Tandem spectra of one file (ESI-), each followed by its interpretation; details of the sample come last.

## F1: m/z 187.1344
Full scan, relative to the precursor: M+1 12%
59.0140	100% [C2H3O2-]
99.9257	7%
125.0976	8% [C8H13O- (loss of C2H6O2)]
142.9253	12%
142.9368	9%
143.9333	26%
154.9487	12%
163.0667	6%
187.1350	14% [C10H19O3- precursor]
Call: Ion C10H19O3-, likely [M-H]- of C10H20O3; structure open. (p = 0.99). Eluted at 11.6 min. Energy setting: 40.
Candidates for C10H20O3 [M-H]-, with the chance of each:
  3-Hydroxydecanoic acid, CCCCCCCC(O)CC(=O)O (0.38)
  3-hydroxy-4,6-dimethyloctanoic acid, CCC(C)CC(C)C(O)CC(=O)O (0.03)
  not listed (0.59)

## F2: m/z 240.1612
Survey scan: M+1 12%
58.0299	11% [C2H4NO-]
59.0140	22% [C2H3O2-]
61.0552	6%
96.0094	21% [C4H2NO2-]
97.0172	46% [C4H3NO2-•]
98.0255	6% [C4H4NO2-]
139.9345	7%
140.9308	8%
164.1815	6%
196.1718	7% [C12H22NO- (loss of CO2)]
197.1549	7% [C12H21O2- (loss of HNCO)]
208.0462	12%
222.1502	43% [C13H20NO2- (loss of H2O)]
240.1610	100% [C13H22NO3- precursor]
Call: Ion C13H22NO3-, likely [M-H]- of C13H23NO3; structure open. (p = 0.78). Eluted at 11.6 min. Energy setting: 40.

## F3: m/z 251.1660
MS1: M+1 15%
57.0031	19%
57.0347	60% [C3H5O-]
76.9958	20%
207.1763	27% [C14H23O- (loss of CO2)]
251.1657	100% [C15H23O3- precursor]
Call: Ion C15H23O3-, likely [M-H]- of C15H24O3; structure open. (p = 0.92). Eluted at 11.6 min. Energy setting: 40.
Candidates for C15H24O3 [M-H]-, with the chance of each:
  tricinonoic acid, C=C(C=CC(CCC(C)=O)C(C)C)CCC(=O)O (0.42)
  7-methylidene-10-oxo-4-propan-2-ylundec-5-enoic acid, C=C(C=CC(CCC(=O)O)C(C)C)CCC(C)=O (0.10)
  not listed (0.48)

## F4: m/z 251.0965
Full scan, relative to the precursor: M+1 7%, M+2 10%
61.9135	10%
76.9708	35% [CHO2S-]
79.9577	47%
120.9607	80% [C2HO4S-]
212.2540	9%
251.0965	100% [C10H19O5S- precursor]
Call: Ion C10H19O5S-, likely [M-H]- of C10H20O5S; structure open. (p = 0.99). Eluted at 11.8 min. Energy setting: 40.
Candidates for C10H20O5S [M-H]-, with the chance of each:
  2-octoxy-2-oxoethanesulfonic acid, CCCCCCCCOC(=O)CS(=O)(=O)O (0.47)
  2-(6-methylheptoxy)-2-oxoethanesulfonic acid, CC(C)CCCCCOC(=O)CS(=O)(=O)O (0.06)
  CCCCC(CC)COC(=O)CS(=O)(=O)O (in silico) (0.05)
  not listed (0.42)

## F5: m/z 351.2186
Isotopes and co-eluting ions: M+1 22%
59.0141	26% [C2H3O2-]
139.1132	17% [C9H15O-]
181.8719	19%
351.2191	100% [C20H31O5- precursor]
Call: The ion is C20H31O5-. (p = 0.99). Eluted at 11.9 min. Energy setting: 40.

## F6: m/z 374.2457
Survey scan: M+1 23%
101.0612	1% [C5H9O2-]
232.1095	9% [C12H14N3O2-]
289.1806	2% [C16H23N3O2-•]
290.1882	3% [C16H24N3O2- (loss of C5H8O)]
316.1674	1% [C17H22N3O3- (loss of C4H10)]
358.2138	1% [C20H28N3O3- (loss of CH4)]
374.2456	100% [C21H32N3O3- precursor]
Call: The ion is C21H32N3O3-. (p = 0.90). Eluted at 11.9 min. Energy setting: 40.

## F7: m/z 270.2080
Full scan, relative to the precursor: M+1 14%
79.0426	7% [C5H5N-•]
88.1232	6%
159.1807	8%
209.1911	40% [C14H25O- (loss of CH3NO2)]
253.1829	24%
270.2085	100% [C15H28NO3- precursor]
Call: The ion is C15H28NO3-. (p = 0.94). Eluted at 12.0 min. Energy setting: 40.

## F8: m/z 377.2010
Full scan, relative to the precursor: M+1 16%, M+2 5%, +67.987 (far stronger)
67.9018	3%
80.9654	100% [HO3S-]
165.1278	3%
178.9734	4%
295.2287	71% [C18H31O3- (loss of H2O3S)]
302.2867	8%
377.2016	39% [C18H33O6S- precursor]
Call: The ion is C18H33O6S-. (p = 0.99). Eluted at 12.1 min. Energy setting: 40.

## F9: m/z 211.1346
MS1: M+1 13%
57.9683	19%
59.0140	23% [C2H3O2-]
109.0662	19% [C7H9O-]
111.0820	37% [C7H11O-]
154.0641	82% [C8H10O3-•]
167.1442	100% [C11H19O- (loss of CO2)]
167.9303	37%
169.9089	27%
211.1344	65% [C12H19O3- precursor]
Call: Ion C12H19O3-, likely [M-H]- of C12H20O3; structure open. (p = 0.99). Eluted at 12.2 min. Energy setting: 40.
Candidates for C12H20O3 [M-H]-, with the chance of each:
  3,3-dibutyloxolane-2,5-dione, CCCCC1(CCCC)CC(=O)OC1=O (0.09)
  3,4-ditert-butyloxolane-2,5-dione, CC(C)(C)C1C(=O)OC(=O)C1C(C)(C)C (0.06)
  3,3-bis(2-methylpropyl)oxolane-2,5-dione, CC(C)CC1(CC(C)C)CC(=O)OC1=O (0.05)
  not listed (0.80)

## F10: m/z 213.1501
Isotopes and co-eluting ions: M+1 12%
59.0140	87% [C2H3O2-]
71.0505	20% [C4H7O-]
100.9134	9%
169.1603	38% [C11H21O- (loss of CO2)]
195.1407	11%
213.1504	100% [C12H21O3- precursor]
Call: Ion C12H21O3-, likely [M-H]- of C12H22O3; structure open. (p = 0.98). Eluted at 12.4 min. Energy setting: 40.

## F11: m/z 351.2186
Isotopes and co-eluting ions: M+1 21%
59.0139	58% [C2H3O2-]
83.0506	32% [C5H7O-]
109.0661	25% [C7H9O-]
142.9251	20%
155.0717	100% [C8H11O3-]
181.0875	26% [C10H13O3-]
222.0942	19%
292.2872	24%
302.2884	32%
351.2178	68% [C20H31O5- precursor]
Call: Ion C20H31O5-, likely [M-H]- of C20H32O5; structure open. (p = 0.91). Eluted at 12.6 min. Energy setting: 40.
Candidates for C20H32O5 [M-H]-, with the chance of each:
  CCCCCC=CC=CC1CC(C(O)CC=CCCCC(=O)O)OO1 (0.22)
  11-acetyl-12-formyl-8-hydroxyheptadeca-5,9-dienoic acid, CCCCCC(C=O)C(C=CC(O)CC=CCCCC(=O)O)C(C)=O (0.09)
  not listed (0.69)

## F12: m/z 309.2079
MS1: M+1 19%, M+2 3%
73.0778	15%
83.0503	34% [C5H7O-]
96.9602	31%
137.0978	39% [C9H13O-]
142.9248	34%
155.1078	56% [C9H15O2-]
171.1034	45% [C9H15O3-]
177.0167	28%
193.1241	26% [C12H17O2-]
199.8507	25%
291.1974	100% [C18H27O3- (loss of H2O)]
302.2893	64%
309.2076	91% [C18H29O4- precursor]
Call: Ion C18H29O4-, likely [M-H]- of C18H30O4; structure open. (p = 0.91). Eluted at 12.6 min. Energy setting: 40.

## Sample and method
Sample origin: Mus musculus
MS platform: Thermo Q Exactive HF hybrid Orbitrap
Preparation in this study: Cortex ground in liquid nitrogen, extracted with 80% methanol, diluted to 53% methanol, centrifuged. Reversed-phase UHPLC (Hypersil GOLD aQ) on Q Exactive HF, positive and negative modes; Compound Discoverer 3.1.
This injection: strain: FVB129 (wild-type control for FMR1); material: anterior cingulate cortex; genotype: wild type; sample source: Anterior Cingulate Cortex; chromatography: Reversed phase; Thermo Hypersil GOLD aQ (100 x 2.1mm,1.9um)
Dataset: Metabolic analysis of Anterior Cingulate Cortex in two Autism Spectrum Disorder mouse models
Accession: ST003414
